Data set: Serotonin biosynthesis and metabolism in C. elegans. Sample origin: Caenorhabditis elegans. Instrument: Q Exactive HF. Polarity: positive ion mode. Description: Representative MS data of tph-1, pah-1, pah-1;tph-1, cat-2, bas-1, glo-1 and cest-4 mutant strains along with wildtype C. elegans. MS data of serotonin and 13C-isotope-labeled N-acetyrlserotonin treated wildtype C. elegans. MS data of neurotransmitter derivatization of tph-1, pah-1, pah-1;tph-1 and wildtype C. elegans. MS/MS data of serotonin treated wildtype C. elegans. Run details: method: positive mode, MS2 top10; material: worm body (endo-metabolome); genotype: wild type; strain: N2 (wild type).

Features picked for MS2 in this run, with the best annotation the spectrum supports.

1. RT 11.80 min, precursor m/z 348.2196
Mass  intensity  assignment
55.055  7  C4H7+
57.070  14  C4H9+
67.055  7  C5H7+
69.070  26  C5H9+
71.086  9  C5H11+
76.022  5  C2H6NS+
81.070  13  C6H9+
83.086  20  C6H11+
85.102  9  C6H13+
93.070  6  C7H9+
95.086  16  C7H11+
97.065  10  C6H9O+
97.101  22  C7H13+
105.001  5  C3H5O2S+
107.086  5  C8H11+
109.101  10  C8H13+
111.081  8  C7H11O+
111.117  11  C8H15+
115.075  7  C6H11O2+
121.101  19  C9H13+
122.027  5  C3H8NO2S+
123.117  6  C9H15+
125.096  10  C8H13O+
129.091  5  C7H13O2+
135.117  21  C10H15+
139.112  12  C9H15O+
149.133  11  C11H17+
153.127  9  C10H17O+
191.180  58  C14H23+
199.152  22  C12H23S+
209.190  77  C14H25O+
227.201  31  C14H27O2+
302.215  8  C16H32NO2S+
330.210  12  C17H32NO3S+
331.194  100  C17H31O4S+
348.220  81  precursor
Likely formula C17H33NO4S ([M+H]+, ion C17H34NO4S+). Confidence 0.97.
Structure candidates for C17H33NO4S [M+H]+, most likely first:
- CCCCCCCCCCCC(CC(=O)O)SCC(N)C(=O)O (in silico) (19%)
- other (81%)

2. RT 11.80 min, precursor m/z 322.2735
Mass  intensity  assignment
67.055  2  C5H7+
81.070  2  C6H9+
86.060  37  C4H8NO+
95.086  2  C7H11+
98.060  8  C5H8NO+
121.101  2  C9H13+
281.051  2
299.062  19
304.263  34  C20H34NO+
322.274  100  precursor
Composition C20H36NO2+; not identified further. Confidence 1.00.

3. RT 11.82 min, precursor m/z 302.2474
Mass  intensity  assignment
55.055  1  C4H7+
67.055  4  C5H7+
69.070  2  C5H9+
72.045  2  C3H6NO+
79.055  3  C6H7+
81.070  4  C6H9+
86.060  3  C4H8NO+
91.054  4  C7H7+
93.070  4  C7H9+
95.086  3  C7H11+
98.060  12  C5H8NO+
105.070  4  C8H9+
107.086  2  C8H11+
109.101  1  C8H13+
112.076  1  C6H10NO+
119.086  4  C9H11+
121.101  1  C9H13+
122.060  1  C7H8NO+
124.076  12  C7H10NO+
125.084  1
131.086  1  C10H11+
133.101  3  C10H13+
135.117  1  C10H15+
136.076  1  C8H10NO+
137.083  1
138.091  1  C8H12NO+
147.117  1  C11H15+
150.092  1  C9H12NO+
152.107  1  C9H14NO+
161.133  1  C12H17+
164.107  1  C10H14NO+
178.123  1  C11H16NO+
190.123  1  C12H16NO+
191.130  1
217.195  1  C16H25+
302.248  100  precursor
Composition C20H32NO+; not identified further. Confidence 0.98.

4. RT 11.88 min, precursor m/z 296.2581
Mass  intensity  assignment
62.061  4  C2H8NO+
81.070  3  C6H9+
86.060  34  C4H8NO+
95.086  2  C7H11+
98.060  8  C5H8NO+
278.248  40  C18H32NO+
296.258  100  precursor
Composition C18H34NO2+; not identified further. Confidence 0.99.

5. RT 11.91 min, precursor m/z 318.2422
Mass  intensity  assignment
62.061  91  C2H8NO+
67.055  8  C5H7+
79.055  6  C6H7+
81.070  9  C6H9+
93.070  11  C7H9+
95.086  7  C7H11+
105.070  12  C8H9+
109.101  6  C8H13+
117.070  7  C9H9+
119.086  8  C9H11+
121.101  9  C9H13+
128.071  4  C6H10NO2+
131.086  11  C10H11+
133.101  10  C10H13+
145.101  10  C11H13+
147.117  7  C11H15+
157.101  5  C12H13+
159.117  7  C12H15+
169.101  5  C13H13+
171.117  4  C13H15+
173.133  14  C13H17+
175.112  5  C12H15O+
187.112  5  C13H15O+
215.179  42  C16H23+
229.195  5  C17H25+
239.180  11  C18H23+
254.824  4
257.190  25  C18H25O+
300.233  5  C20H30NO+
318.243  100  precursor
Level 3: NAE 18:5 | C20H31NO2 | [M+H]+.

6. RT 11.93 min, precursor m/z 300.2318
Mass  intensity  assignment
55.055  1  C4H7+
67.055  7  C5H7+
69.070  1  C5H9+
72.045  3  C3H6NO+
79.055  5  C6H7+
81.070  4  C6H9+
85.052  1
86.060  2  C4H8NO+
91.054  6  C7H7+
93.070  6  C7H9+
95.086  4  C7H11+
98.060  11  C5H8NO+
105.070  4  C8H9+
107.086  3  C8H11+
109.101  1  C8H13+
111.068  1
117.070  2  C9H9+
119.086  2  C9H11+
121.101  1  C9H13+
122.096  1  C8H12N+
124.076  14  C7H10NO+
125.084  1
131.086  5  C10H11+
133.101  2  C10H13+
135.117  1  C10H15+
136.076  1  C8H10NO+
137.084  1
138.091  2  C8H12NO+
145.101  3  C11H13+
147.117  1  C11H15+
150.091  2  C9H12NO+
151.100  1
159.117  2  C12H15+
164.107  1  C10H14NO+
215.179  1  C16H23+
300.232  100  precursor
Composition C20H30NO+; not identified further. Confidence 0.93.

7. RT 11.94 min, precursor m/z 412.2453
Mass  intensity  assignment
62.061  24  C2H8NO+
240.232  6  C15H30NO+
271.227  100  C16H31O3+
351.193  7  C16H32O6P+
394.235  29  C18H37NO6P+
412.245  30  precursor
lysophosphatidylethanolamine; LPE 13:0; C18H38NO7P; [M+H]+.

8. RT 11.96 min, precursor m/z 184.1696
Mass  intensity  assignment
55.055  10  C4H7+
57.034  3  C3H5O+
57.070  15  C4H9+
58.066  6  C3H8N+
60.958  6
67.055  4  C5H7+
69.070  65  C5H9+
71.050  5  C4H7O+
71.086  5  C5H11+
72.081  4  C4H10N+
81.070  12  C6H9+
83.086  53  C6H11+
85.101  4  C6H13+
86.060  8  C4H8NO+
86.097  10  C5H12N+
93.070  11  C7H9+
95.086  14  C7H11+
97.065  12  C6H9O+
97.101  8  C7H13+
100.076  22  C5H10NO+
107.086  18  C8H11+
109.101  13  C8H13+
111.081  20  C7H11O+
114.091  21  C6H12NO+
121.101  11  C9H13+
123.117  4  C9H15+
125.000  4
125.096  7  C8H13O+
125.133  27  C9H17+
128.107  10  C7H14NO+
142.159  20  C9H20N+
149.133  64  C11H17+
167.143  51  C11H19O+
184.170  100  precursor
Composition C11H22NO+; not identified further. Confidence 0.99.
Structure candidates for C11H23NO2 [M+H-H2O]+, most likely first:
- 3-hydroxyundecanamide, CCCCCCCCC(O)CC(N)=O (23%)
- other (77%)

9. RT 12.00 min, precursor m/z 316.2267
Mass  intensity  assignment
58.066  3  C3H8N+
62.061  57  C2H8NO+
93.070  3  C7H9+
117.070  5  C9H9+
119.086  3  C9H11+
128.070  3  C6H10NO2+
130.087  3  C6H12NO2+
131.086  3  C10H11+
133.101  4  C10H13+
135.117  3  C10H15+
143.086  4  C11H11+
145.102  5  C11H13+
157.101  6  C12H13+
159.117  4  C12H15+
169.101  3  C13H13+
171.117  8  C13H15+
173.133  5  C13H17+
185.096  3  C13H13O+
185.133  4  C14H17+
195.117  3
211.149  5  C16H19+
213.164  41  C16H21+
227.180  7  C17H23+
237.164  12  C18H21+
242.248  16
255.174  33  C18H23O+
298.217  3  C20H28NO+
299.202  3  C20H27O2+
316.227  100  precursor
Composition C20H30NO2+; not identified further. Confidence 0.99.

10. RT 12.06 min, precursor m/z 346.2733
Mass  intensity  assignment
62.061  100  C2H8NO+
67.055  8  C5H7+
79.055  6  C6H7+
81.070  9  C6H9+
91.055  5  C7H7+
93.070  11  C7H9+
95.086  8  C7H11+
105.070  7  C8H9+
107.086  6  C8H11+
109.101  5  C8H13+
117.070  4  C9H9+
119.086  9  C9H11+
121.101  7  C9H13+
131.086  8  C10H11+
133.101  8  C10H13+
135.117  6  C10H15+
145.101  7  C11H13+
147.117  6  C11H15+
159.117  7  C12H15+
161.133  5  C12H17+
173.133  5  C13H17+
187.148  6  C14H19+
201.164  9  C15H21+
243.211  8  C18H27+
267.211  7  C20H27+
285.221  14  C20H29O+
346.274  86  precursor
N-acylethanolamine; NAE 20:5; C22H35NO2; [M+H]+.

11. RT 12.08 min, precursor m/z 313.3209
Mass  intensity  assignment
51.951  1
57.070  5  C4H9+
60.045  4  C2H6NO+
67.055  2  C5H7+
69.070  2  C5H9+
71.086  3  C5H11+
75.026  2
79.054  2  C6H7+
81.070  2  C6H9+
83.086  2  C6H11+
84.081  3  C5H10N+
93.037  4
95.086  3  C7H11+
142.159  32  C9H20N+
172.170  31  C10H22NO+
201.196  2  C11H25N2O+
219.897  2
239.179  2
263.327  2
281.191  2
295.274  2
300.337  2
313.321  100  precursor
Likely formula C19H40N2O ([M+H]+, ion C19H41N2O+). Likely class: Carboxylic acids and derivatives. Confidence 0.93.
Structure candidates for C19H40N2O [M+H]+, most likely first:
- CCCCCCCCNCCC(=O)NCCCCCCCC (in silico) (10%)
- other (90%)

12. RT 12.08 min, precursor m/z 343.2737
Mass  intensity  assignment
146.060  4  C9H8NO+
172.076  50  C11H10NO+
174.091  12  C11H12NO+
186.091  18  C12H12NO+
200.107  8  C13H14NO+
240.232  7  C15H30NO+
326.248  100  C22H32NO+
343.274  67  precursor
Likely formula C22H34N2O ([M+H]+, ion C22H35N2O+). Confidence 0.81.
Structure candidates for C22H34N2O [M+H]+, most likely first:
- CCCCCCCCC=CCNCCc1c[nH]c2ccc(OC)cc12 (8%)
- CCCCCCCCCC=CCNCCc1c[nH]c2ccc(O)cc12 (in silico) (6%)
- CCCCCCCCCCCC1NCCc2c1[nH]c1ccc(O)cc21 (in silico) (6%)
- other (80%)

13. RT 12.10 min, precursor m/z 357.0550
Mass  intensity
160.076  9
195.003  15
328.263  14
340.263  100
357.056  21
No confident match or formula.

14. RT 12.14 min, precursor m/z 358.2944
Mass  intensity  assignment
60.081  10  C3H10N+
85.029  87  C4H5O2+
299.222  9  C17H31O4+
341.267  16
358.295  100  precursor
acylcarnitine; CAR 13:0; C20H39NO4; [M+H]+.

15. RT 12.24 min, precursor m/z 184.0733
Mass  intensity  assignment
60.081  9  C3H10N+
60.958  6
86.097  44  C5H12N+
101.984  2
118.968  4
119.967  2
125.000  27  C2H6O4P+
184.074  100  precursor
Composition C5H15NO4P+; not identified further. Likely class: Organonitrogen compounds. Confidence 1.00.

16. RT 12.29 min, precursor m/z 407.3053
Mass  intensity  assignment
67.055  2  C5H7+
69.070  9  C5H9+
81.070  24  C6H9+
83.086  2  C6H11+
93.070  3  C7H9+
95.086  19  C7H11+
107.086  4  C8H11+
109.101  7  C8H13+
121.101  4  C9H13+
123.117  4  C9H15+
135.117  3  C10H15+
137.133  3  C10H17+
146.060  3  C9H8NO+
147.117  2  C11H15+
149.133  4  C11H17+
160.076  20  C10H10NO+
172.076  18  C11H10NO+
174.092  3  C11H12NO+
184.076  3  C12H10NO+
186.092  21  C12H12NO+
198.092  3  C13H12NO+
200.107  4  C13H14NO+
226.123  3  C15H16NO+
254.154  3  C17H20NO+
378.279  7  C26H36NO+
390.279  38  C27H36NO+
407.306  100  precursor
Composition C27H39N2O+; not identified further. Confidence 0.95.

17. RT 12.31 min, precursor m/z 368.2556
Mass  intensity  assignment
60.045  6  C2H6NO+
81.070  5  C6H9+
83.086  5  C6H11+
95.086  5  C7H11+
97.102  4  C7H13+
252.269  41
270.279  100  C17H36NO+
350.222  4
350.246  8  C17H37NO4P+
368.256  57  precursor
Likely formula C17H38NO5P ([M+H]+, ion C17H39NO5P+). Confidence 0.95.

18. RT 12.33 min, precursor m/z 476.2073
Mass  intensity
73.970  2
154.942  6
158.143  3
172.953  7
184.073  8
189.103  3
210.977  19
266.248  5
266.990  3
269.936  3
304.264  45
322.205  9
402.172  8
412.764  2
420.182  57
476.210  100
No confident match or formula.
